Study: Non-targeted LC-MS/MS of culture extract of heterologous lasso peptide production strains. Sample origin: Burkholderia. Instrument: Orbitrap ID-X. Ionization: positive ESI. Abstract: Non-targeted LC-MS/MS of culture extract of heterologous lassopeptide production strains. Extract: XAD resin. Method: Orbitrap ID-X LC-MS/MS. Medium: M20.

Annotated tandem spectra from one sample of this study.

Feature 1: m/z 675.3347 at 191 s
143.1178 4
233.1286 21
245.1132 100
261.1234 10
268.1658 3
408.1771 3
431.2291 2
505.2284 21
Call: Likely formula C32H46N6O10 ([M+H]+, ion C32H47N6O10+).
Peak assignments: 505.2284: C24H33N4O8+; 261.1234: C14H17N2O3+; 245.1132: C10H17N2O5+; 233.1286: C13H17N2O2+

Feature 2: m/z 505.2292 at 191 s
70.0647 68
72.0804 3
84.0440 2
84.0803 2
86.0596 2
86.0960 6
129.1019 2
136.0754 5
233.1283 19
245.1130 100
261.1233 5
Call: Composition C24H33N4O8+; not identified further.
Peak assignments: 261.1233: C14H17N2O3+; 245.1130: C10H17N2O5+; 233.1283: C13H17N2O2+; 136.0754: C8H10NO+; 86.0960: C5H12N+; 70.0647: C4H8N+

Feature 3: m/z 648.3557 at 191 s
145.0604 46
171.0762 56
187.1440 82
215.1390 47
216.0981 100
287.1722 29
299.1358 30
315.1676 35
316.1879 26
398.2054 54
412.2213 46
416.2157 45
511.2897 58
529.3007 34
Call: Likely formula C27H49N7O11 ([M+H]+, ion C27H50N7O11+).
Peak assignments: 412.2213: C20H32N2O7+•; 398.2054: C19H30N2O7+•; 299.1358: C12H19N4O5+; 287.1722: C12H23N4O4+; 216.0981: C8H14N3O4+; 215.1390: C10H19N2O3+; 187.1440: C9H19N2O2+; 171.0762: C7H11N2O3+; 145.0604: C5H9N2O3+

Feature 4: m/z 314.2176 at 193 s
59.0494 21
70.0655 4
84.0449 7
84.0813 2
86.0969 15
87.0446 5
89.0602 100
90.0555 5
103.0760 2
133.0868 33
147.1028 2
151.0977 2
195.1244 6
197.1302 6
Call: Likely formula C13H28O7 ([M+NH4]+, ion C13H32NO7+).
Peak assignments: 89.0602: C4H9O2+; 87.0446: C4H7O2+; 59.0494: C3H7O+
Ranked candidates for C13H28O7 [M+NH4]+: hexaethylene glycol monomethyl ether, COCCOCCOCCOCCOCCOCCO, p=30%; OCCCOCCOCCOCCOCCOCCO, p=25%; CC(O)COCCOCCOCCOCCOCCO, p=7%; none of these, p=38%

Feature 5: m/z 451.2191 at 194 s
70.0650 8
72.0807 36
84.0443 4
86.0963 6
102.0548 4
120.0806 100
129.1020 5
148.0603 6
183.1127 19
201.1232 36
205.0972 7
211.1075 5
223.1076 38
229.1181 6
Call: Level 3: related to the [M+H]+ ion of Glu-Val-Phe, CC(C)C(NC(=O)C(N)CCC(=O)O)C(=O)NC(Cc1ccccc1)C(=O)O, with +C2H3NO (+57.0215 Da). Formula C21H30N4O7, [M+H]+. The link is tentative.
Peak assignments: 229.1181: C10H17N2O4+; 223.1076: C11H15N2O3+; 211.1075: C10H15N2O3+; 201.1232: C9H17N2O3+; 183.1127: C9H15N2O2+; 129.1020: C6H13N2O+; 120.0806: C8H10N+; 102.0548: C4H8NO2+; 86.0963: C5H12N+; 84.0443: C4H6NO+; 72.0807: C4H10N+; 70.0650: C4H8N+

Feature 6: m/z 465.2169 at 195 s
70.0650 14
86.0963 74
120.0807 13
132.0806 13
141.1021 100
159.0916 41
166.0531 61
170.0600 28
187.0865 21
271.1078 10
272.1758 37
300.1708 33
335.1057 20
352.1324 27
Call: Likely formula C22H32N4O5S ([M+H]+, ion C22H33N4O5S+).
Peak assignments: 352.1324: C16H22N3O4S+; 335.1057: C16H19N2O4S+; 300.1708: C17H22N3O2+; 272.1758: C16H22N3O+; 187.0865: C11H11N2O+; 166.0531: C5H12NO3S+; 159.0916: C10H11N2+; 141.1021: C7H13N2O+; 132.0806: C9H10N+; 120.0807: C8H10N+; 86.0963: C5H12N+; 70.0650: C4H8N+
Ranked candidates for C22H32N4O5S [M+H]+: CCC(C)C(N)C(=O)NC(Cc1c[nH]c2ccccc12)C(=O)NC(CCS(C)=O)C(=O)O (in silico), p=18%; none of these, p=82%

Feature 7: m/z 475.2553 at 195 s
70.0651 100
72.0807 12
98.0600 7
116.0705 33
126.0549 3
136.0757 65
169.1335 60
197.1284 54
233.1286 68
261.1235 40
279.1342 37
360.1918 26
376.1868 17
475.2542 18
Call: Likely formula C24H34N4O6 ([M+H]+, ion C24H35N4O6+). Class: Polypeptides.
Peak assignments: 475.2542: C24H35N4O6+ precursor; 376.1868: C19H26N3O5+; 360.1918: C19H26N3O4+; 279.1342: C14H19N2O4+; 261.1235: C14H17N2O3+; 233.1286: C13H17N2O2+; 197.1284: C10H17N2O2+; 169.1335: C9H17N2O+; 136.0757: C8H10NO+; 116.0705: C5H10NO2+; 98.0600: C5H8NO+; 72.0807: C4H10N+; 70.0651: C4H8N+
Ranked candidates for C24H34N4O6 [M+H]+: CC(C)C(N)C(=O)N1CCCC1C(=O)NC(Cc1ccc(O)cc1)C(=O)N1CCCC1C(=O)O (in silico), p=19%; none of these, p=81%

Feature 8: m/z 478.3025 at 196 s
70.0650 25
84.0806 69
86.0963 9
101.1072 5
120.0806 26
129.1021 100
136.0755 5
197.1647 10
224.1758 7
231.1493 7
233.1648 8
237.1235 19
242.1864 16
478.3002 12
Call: Likely formula C24H39N5O5 ([M+H]+, ion C24H40N5O5+).
Peak assignments: 478.3002: C24H40N5O5+ precursor; 242.1864: C12H24N3O2+; 237.1235: C12H17N2O3+; 233.1648: C14H21N2O+; 231.1493: C14H19N2O+; 224.1758: C12H22N3O+; 197.1647: C11H21N2O+; 136.0755: C8H10NO+; 129.1021: C6H13N2O+; 120.0806: C8H10N+; 101.1072: C5H13N2+; 86.0963: C5H12N+; 84.0806: C5H10N+; 70.0650: C4H8N+

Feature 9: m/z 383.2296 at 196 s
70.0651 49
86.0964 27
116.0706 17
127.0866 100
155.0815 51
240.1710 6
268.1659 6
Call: Likely formula C18H30N4O5 ([M+H]+, ion C18H31N4O5+).
Peak assignments: 268.1659: C13H22N3O3+; 240.1710: C12H22N3O2+; 155.0815: C7H11N2O2+; 127.0866: C6H11N2O+; 116.0706: C5H10NO2+; 86.0964: C5H12N+; 70.0651: C4H8N+
Ranked candidates for C18H30N4O5 [M+H]+: CCC(C)C(NC(=O)C1CCCN1C(=O)CN)C(=O)N1CCCC1C(=O)O, p=21%; CC(C)CC(NC(=O)C1CCCN1C(=O)CN)C(=O)N1CCCC1C(=O)O (in silico), p=8%; none of these, p=71%

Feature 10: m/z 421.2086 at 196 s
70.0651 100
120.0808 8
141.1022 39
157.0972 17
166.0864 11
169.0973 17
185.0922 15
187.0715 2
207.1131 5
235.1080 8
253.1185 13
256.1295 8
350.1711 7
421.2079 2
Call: Likely formula C20H28N4O6 ([M+H]+, ion C20H29N4O6+).
Peak assignments: 421.2079: C20H29N4O6+ precursor; 350.1711: C17H24N3O5+; 256.1295: C11H18N3O4+; 253.1185: C12H17N2O4+; 235.1080: C12H15N2O3+; 207.1131: C11H15N2O2+; 185.0922: C8H13N2O3+; 169.0973: C8H13N2O2+; 166.0864: C9H12NO2+; 157.0972: C7H13N2O2+; 141.1022: C7H13N2O+; 120.0808: C8H10N+; 70.0651: C4H8N+
Ranked candidates for C20H28N4O6 [M+H]+: CC(N)C(=O)N1CCCC1C(=O)NC(CO)C(=O)NC(Cc1ccccc1)C(=O)O (in silico), p=22%; none of these, p=78%

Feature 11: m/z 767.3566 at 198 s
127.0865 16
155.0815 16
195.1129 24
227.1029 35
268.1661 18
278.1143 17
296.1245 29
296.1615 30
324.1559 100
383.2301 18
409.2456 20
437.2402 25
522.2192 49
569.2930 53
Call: Likely formula C33H50N8O13 ([M+H]+, ion C33H51N8O13+).
Peak assignments: 268.1661: C13H22N3O3+; 195.1129: C10H15N2O2+; 155.0815: C7H11N2O2+; 127.0865: C6H11N2O+

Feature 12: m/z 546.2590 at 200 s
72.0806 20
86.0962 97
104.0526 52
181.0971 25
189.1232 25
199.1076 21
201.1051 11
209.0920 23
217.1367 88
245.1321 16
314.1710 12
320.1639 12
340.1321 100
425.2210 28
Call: Likely formula C23H39N5O8S ([M+H]+, ion C23H40N5O8S+).
Peak assignments: 340.1321: C15H22N3O4S+; 314.1710: C14H24N3O5+; 217.1367: C10H21N2OS+; 209.0920: C10H13N2O3+; 201.1051: C9H17N2OS+; 199.1076: C9H15N2O3+; 189.1232: C8H17N2O3+; 181.0971: C9H13N2O2+; 104.0526: C4H10NS+; 86.0962: C5H12N+; 72.0806: C4H10N+
Ranked candidates for C23H39N5O8S [M+H]+: CSCCC(NC(=O)C1CCCN1C(=O)C(N)CCC(=O)O)C(=O)NC(CC(C)C)C(=O)NCC(=O)O (in silico), p=12%; CCC(C)C(NC(=O)C(CCSC)NC(=O)C1CCCN1C(=O)C(N)CCC(=O)O)C(=O)NCC(=O)O (in silico), p=4%; none of these, p=84%

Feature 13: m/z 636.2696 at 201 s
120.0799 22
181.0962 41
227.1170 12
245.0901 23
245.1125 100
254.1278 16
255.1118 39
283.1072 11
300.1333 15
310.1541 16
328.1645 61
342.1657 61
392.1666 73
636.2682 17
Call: Ion C30H35FN9O6+; neutral C30H34FN9O6, RDBE 18; structure open.
Peak assignments: 636.2682: C30H35FN9O6+ precursor; 120.0799: C8H10N+

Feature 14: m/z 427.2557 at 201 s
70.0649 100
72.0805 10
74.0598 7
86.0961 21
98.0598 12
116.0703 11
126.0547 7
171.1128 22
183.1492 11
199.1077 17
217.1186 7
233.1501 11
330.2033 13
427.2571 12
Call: Likely formula C20H34N4O6 ([M+H]+, ion C20H35N4O6+).
Peak assignments: 427.2571: C20H35N4O6+ precursor; 233.1501: C10H21N2O4+; 217.1186: C9H17N2O4+; 199.1077: C9H15N2O3+; 183.1492: C10H19N2O+; 171.1128: C8H15N2O2+; 126.0547: C6H8NO2+; 116.0703: C5H10NO2+; 98.0598: C5H8NO+; 86.0961: C5H12N+; 74.0598: C3H8NO+; 72.0805: C4H10N+; 70.0649: C4H8N+
Ranked candidates for C20H34N4O6 [M+H]+: CC(C)CC(N)C(=O)N1CCCC1C(=O)NC(C(=O)N1CCCC1C(=O)O)C(C)O (in silico), p=11%; CCC(C)C(N)C(=O)N1CCCC1C(=O)NC(C(=O)N1CCCC1C(=O)O)C(C)O (in silico), p=7%; none of these, p=82%

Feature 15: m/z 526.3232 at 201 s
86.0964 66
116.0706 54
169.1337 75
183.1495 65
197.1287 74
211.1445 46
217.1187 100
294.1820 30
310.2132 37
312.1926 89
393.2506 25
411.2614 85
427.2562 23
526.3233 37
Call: Likely formula C25H43N5O7 ([M+H]+, ion C25H44N5O7+).
Peak assignments: 526.3233: C25H44N5O7+ precursor; 393.2506: C20H33N4O4+; 312.1926: C15H26N3O4+; 310.2132: C16H28N3O3+; 294.1820: C15H24N3O3+; 217.1187: C9H17N2O4+; 211.1445: C11H19N2O2+; 197.1287: C10H17N2O2+; 183.1495: C10H19N2O+; 169.1337: C9H17N2O+; 116.0706: C5H10NO2+; 86.0964: C5H12N+

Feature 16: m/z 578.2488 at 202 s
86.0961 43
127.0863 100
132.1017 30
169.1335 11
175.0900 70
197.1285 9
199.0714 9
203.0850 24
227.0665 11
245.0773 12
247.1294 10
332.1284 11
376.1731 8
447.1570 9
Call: Likely formula C23H39N5O10S ([M+H]+, ion C23H40N5O10S+). Class: Carboxylic acids and derivatives.
Peak assignments: 247.1294: C10H19N2O5+; 245.0773: C9H13N2O6+; 227.0665: C9H11N2O5+; 199.0714: C8H11N2O4+; 197.1285: C10H17N2O2+; 175.0900: C7H15N2OS+; 169.1335: C9H17N2O+; 132.1017: C6H14NO2+; 127.0863: C6H11N2O+; 86.0961: C5H12N+
Ranked candidates for C23H39N5O10S [M+H]+: CCC(C)C(NC(=O)C(CC(=O)O)NC(=O)C(CCC(=O)O)NC(=O)C(CCSC)NC(=O)C(C)N)C(=O)O (in silico), p=10%; none of these, p=90%

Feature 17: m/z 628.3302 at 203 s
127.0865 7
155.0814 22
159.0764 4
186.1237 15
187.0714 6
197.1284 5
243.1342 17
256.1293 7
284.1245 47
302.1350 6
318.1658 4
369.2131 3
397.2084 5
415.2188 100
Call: Likely formula C27H45N7O10 ([M+H]+, ion C27H46N7O10+).
Peak assignments: 415.2188: C18H31N4O7+; 197.1284: C10H17N2O2+; 187.0714: C7H11N2O4+; 186.1237: C8H16N3O2+; 155.0814: C7H11N2O2+; 127.0865: C6H11N2O+
Ranked candidates for C27H45N7O10 [M+H]+: CCC(C)C(NC(=O)C(CCC(=O)O)NC(=O)CNC(=O)C1CCCN1C(=O)C(NC(=O)C(N)CC(N)=O)C(C)C)C(=O)O (in silico), p=8%; CC(C)CC(NC(=O)C(CCC(=O)O)NC(=O)CNC(=O)C1CCCN1C(=O)C(NC(=O)C(N)CC(N)=O)C(C)C)C(=O)O (in silico), p=3%; none of these, p=89%

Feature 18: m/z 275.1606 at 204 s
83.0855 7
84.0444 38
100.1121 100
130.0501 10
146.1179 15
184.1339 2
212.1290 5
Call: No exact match. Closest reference: gamma-Glutamylleucine, CC(C)CC(NC(=O)CCC(N)C(=O)O)C(=O)O ([M+H]+ 261.1445), shifted by +14.0157 (+CH2). So [M+H]+ of C12H22N2O5. Likely change: one more CH2 (methylated form or homolog). Treat the relationship as a lead only.
Peak assignments: 212.1290: C11H18NO3+; 184.1339: C10H18NO2+; 146.1179: C7H16NO2+; 130.0501: C5H8NO3+; 100.1121: C6H14N+; 84.0444: C4H6NO+

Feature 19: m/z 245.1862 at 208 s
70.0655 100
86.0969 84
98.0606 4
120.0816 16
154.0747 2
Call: Composition C12H25N2O3+; not identified further. Class: Carboxylic acids and derivatives. May be an in-source fragment.
Peak assignments: 120.0816: C8H10N+; 86.0969: C5H12N+; 70.0655: C4H8N+

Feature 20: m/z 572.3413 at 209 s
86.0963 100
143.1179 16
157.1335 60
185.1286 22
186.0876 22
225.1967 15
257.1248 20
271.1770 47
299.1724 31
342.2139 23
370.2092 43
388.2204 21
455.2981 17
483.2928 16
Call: Likely formula C25H45N7O8 ([M+H]+, ion C25H46N7O8+).
Peak assignments: 483.2928: C22H39N6O6+; 455.2981: C21H39N6O5+; 370.2092: C16H28N5O5+; 342.2139: C15H28N5O4+; 271.1770: C12H23N4O3+; 257.1248: C10H17N4O4+; 225.1967: C13H25N2O+; 186.0876: C7H12N3O3+; 185.1286: C9H17N2O2+; 157.1335: C8H17N2O+; 143.1179: C7H15N2O+; 86.0963: C5H12N+
